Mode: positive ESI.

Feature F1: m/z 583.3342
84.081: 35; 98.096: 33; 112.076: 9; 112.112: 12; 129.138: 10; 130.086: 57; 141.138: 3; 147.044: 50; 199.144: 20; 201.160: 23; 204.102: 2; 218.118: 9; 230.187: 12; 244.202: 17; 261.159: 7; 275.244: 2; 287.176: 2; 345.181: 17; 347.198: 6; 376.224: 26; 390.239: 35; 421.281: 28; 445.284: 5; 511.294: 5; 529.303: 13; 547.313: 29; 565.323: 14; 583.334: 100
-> Ion C28H47N4O9+, likely [M+H]+ of C28H46N4O9; structure open. Likely class: Cinnamic acids and derivatives. Estimated probability 0.92. Elutes at 1.0 min.
Annotated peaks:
- 84.081: C5H10N+
- 98.096: C6H12N+
- 112.076: C6H10NO+
- 112.112: C7H14N+
- 129.138: C7H17N2+
- 130.086: C6H12NO2+
- 141.138: C8H17N2+
- 147.044: C9H7O2+
- 199.144: C10H19N2O2+
- 201.160: C10H21N2O2+
- 204.102: C12H14NO2+
- 218.118: C13H16NO2+
- 230.187: C11H24N3O2+
- 244.202: C12H26N3O2+
- 261.159: C15H21N2O2+
- 275.244: C13H31N4O2+
- 287.176: C17H23N2O2+
- 345.181: C19H25N2O4+
- 376.224: C20H30N3O4+
- 390.239: C21H32N3O4+
- 421.281: C22H37N4O4+
- 511.294: C28H39N4O5+ (H8O4 lost)
- 529.303: C28H41N4O6+ (3 H2O lost)
- 547.313: C28H43N4O7+ (2 H2O lost)
- 565.323: C28H45N4O8+ (H2O lost)
- 583.334: C28H47N4O9+ precursor

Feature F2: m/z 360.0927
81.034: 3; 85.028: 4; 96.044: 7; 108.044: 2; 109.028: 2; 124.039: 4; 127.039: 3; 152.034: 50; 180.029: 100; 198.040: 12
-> Composition C14H18NO10+; not identified further. Estimated probability 1.00. Elutes at 0.8 min.
Annotated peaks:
- 96.044: C5H6NO+
- 152.034: C7H6NO3+
- 180.029: C8H6NO4+
- 198.040: C8H8NO5+

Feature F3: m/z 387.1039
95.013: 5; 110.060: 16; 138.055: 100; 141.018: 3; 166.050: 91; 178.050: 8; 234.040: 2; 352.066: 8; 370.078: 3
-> Composition C15H19N2O10+; not identified further. This ion alone may not settle the call. Estimated probability 0.97. Elutes at 0.9 min.
Annotated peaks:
- 95.013: C5H3O2+
- 110.060: C6H8NO+
- 138.055: C7H8NO2+
- 166.050: C8H8NO3+
- 178.050: C9H8NO3+
- 352.066: C15H14NO9+ (H2O + NH3 lost)

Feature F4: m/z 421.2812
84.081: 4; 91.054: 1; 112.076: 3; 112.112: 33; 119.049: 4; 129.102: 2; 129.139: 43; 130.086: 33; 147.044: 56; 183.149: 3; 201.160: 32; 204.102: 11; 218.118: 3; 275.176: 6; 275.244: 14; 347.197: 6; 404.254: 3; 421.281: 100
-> Composition C22H37N4O4+; not identified further. Estimated probability 0.98. Elutes at 1.0 min.
Annotated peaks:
- 84.081: C5H10N+
- 112.076: C6H10NO+
- 112.112: C7H14N+
- 119.049: C8H7O+
- 129.139: C7H17N2+
- 130.086: C6H12NO2+
- 147.044: C9H7O2+
- 183.149: C10H19N2O+
- 201.160: C10H21N2O2+
- 204.102: C12H14NO2+
- 218.118: C13H16NO2+
- 275.176: C16H23N2O2+
- 275.244: C13H31N4O2+
- 347.197: C19H27N2O4+ (C3H10N2 lost)
- 404.254: C22H34N3O4+ (NH3 lost)
- 421.281: C22H37N4O4+ precursor

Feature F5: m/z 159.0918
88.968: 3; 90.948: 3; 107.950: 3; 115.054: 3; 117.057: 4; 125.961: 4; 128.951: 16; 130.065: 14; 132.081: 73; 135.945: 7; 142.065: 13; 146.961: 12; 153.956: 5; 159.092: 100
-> Composition C10H11N2+; not identified further. Estimated probability 1.00. Elutes at 1.0 min.
Annotated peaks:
- 115.054: C9H7+ (CH4N2 lost)
- 130.065: C9H8N+ (CH3N lost)
- 132.081: C9H10N+ (HCN lost)
- 142.065: C10H8N+ (NH3 lost)
- 159.092: C10H11N2+ precursor

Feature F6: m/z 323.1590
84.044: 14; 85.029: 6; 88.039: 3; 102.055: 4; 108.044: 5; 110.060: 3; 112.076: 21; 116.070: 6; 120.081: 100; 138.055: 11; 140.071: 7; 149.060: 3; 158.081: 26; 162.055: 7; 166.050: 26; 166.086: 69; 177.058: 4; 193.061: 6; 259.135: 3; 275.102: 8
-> Ion C16H23N2O5+, likely [M+H]+ of C16H22N2O5; structure open. Estimated probability 0.91. Elutes at 0.6 min.
Annotated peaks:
- 84.044: C4H6NO+
- 85.029: C4H5O2+
- 108.044: C6H6NO+
- 112.076: C6H10NO+
- 116.070: C5H10NO2+
- 120.081: C8H10N+
- 138.055: C7H8NO2+
- 140.071: C7H10NO2+
- 158.081: C7H12NO3+
- 162.055: C9H8NO2+
- 166.050: C8H8NO3+
- 166.086: C9H12NO2+
- 193.061: C9H9N2O3+
- 275.102: C14H15N2O4+ (C2H8O lost)

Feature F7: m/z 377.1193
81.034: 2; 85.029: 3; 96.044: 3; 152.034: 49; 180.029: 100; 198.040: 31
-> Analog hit: HMBOA + O-Hex | COc1ccc2c(c1)OC(OC1OC(CO)C(O)C(O)C1O)C(=O)N2 | [M+NH4]+ | delta +1.9793 | +O -CH2. Formula C14H17NO10, [M+NH4]+. Elutes at 0.9 min.
Annotated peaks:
- 81.034: C5H5O+
- 85.029: C4H5O2+
- 152.034: C7H6NO3+
- 180.029: C8H6NO4+
- 198.040: C8H8NO5+

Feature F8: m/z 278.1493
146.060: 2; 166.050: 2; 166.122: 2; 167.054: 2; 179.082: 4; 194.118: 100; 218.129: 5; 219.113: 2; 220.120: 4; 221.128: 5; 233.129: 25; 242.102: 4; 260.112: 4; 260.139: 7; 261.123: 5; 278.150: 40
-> Level 4: C14H19N3O3 | [M+H]+. Elutes at 0.8 min.
Annotated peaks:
- 194.118: C11H16NO2+ (C3H4N2O lost)
- 218.129: C12H16N3O+ (C2H4O2 lost)
- 221.128: C12H17N2O2+ (C2H3NO lost)
- 233.129: C13H17N2O2+ (CH3NO lost)
- 260.139: C14H18N3O2+ (H2O lost)
- 261.123: C14H17N2O3+ (NH3 lost)
- 278.150: C14H20N3O3+ precursor

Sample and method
Source: Zea mays, Bacillus subtilis
Instrument: Q-Exactive
Preparation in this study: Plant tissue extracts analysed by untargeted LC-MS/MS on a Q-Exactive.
Material: sprout
Time: time point T4
Study: Corn Time Laps II
MassIVE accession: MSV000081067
